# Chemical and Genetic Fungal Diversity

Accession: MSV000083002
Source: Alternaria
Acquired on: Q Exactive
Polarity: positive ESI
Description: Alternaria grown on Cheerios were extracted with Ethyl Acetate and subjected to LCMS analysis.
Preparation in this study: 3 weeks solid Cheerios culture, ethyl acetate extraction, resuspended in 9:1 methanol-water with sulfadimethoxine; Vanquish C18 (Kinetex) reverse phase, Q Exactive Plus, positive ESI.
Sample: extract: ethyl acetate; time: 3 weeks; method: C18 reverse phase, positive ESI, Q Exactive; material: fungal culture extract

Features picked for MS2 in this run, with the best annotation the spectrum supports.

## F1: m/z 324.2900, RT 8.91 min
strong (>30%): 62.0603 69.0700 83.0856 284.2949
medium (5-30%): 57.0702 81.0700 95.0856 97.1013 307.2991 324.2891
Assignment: [M+H]+ of NAE 18:2, C20H37NO2 (rule-based lipid annotation).
Peaks: 57.0702: C4H9+ | 62.0603: C2H8NO+ | 69.0700: C5H9+ | 81.0700: C6H9+ | 83.0856: C6H11+ | 95.0856: C7H11+ | 97.1013: C7H13+ | 324.2891: C20H38NO2+ (precursor)

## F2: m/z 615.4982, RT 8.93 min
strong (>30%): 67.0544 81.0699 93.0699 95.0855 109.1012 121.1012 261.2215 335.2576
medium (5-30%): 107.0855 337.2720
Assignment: The ion is C39H67O5+. (p = 0.98).
Peaks: 67.0544: C5H7+ | 81.0699: C6H9+ | 93.0699: C7H9+ | 95.0855: C7H11+ | 107.0855: C8H11+ | 109.1012: C8H13+ | 261.2215: C18H29O+ | 335.2576: C21H35O3+

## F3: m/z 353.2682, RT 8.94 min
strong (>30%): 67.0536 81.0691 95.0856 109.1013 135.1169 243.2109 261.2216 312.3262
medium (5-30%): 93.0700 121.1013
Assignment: The ion is C21H37O4+. (p = 1.00).
Peaks: 67.0536: C5H7+ | 81.0691: C6H9+ | 93.0700: C7H9+ | 95.0856: C7H11+ | 109.1013: C8H13+ | 135.1169: C10H15+ | 243.2109: C18H27+ | 261.2216: C18H29O+ (C3H8O3 lost)
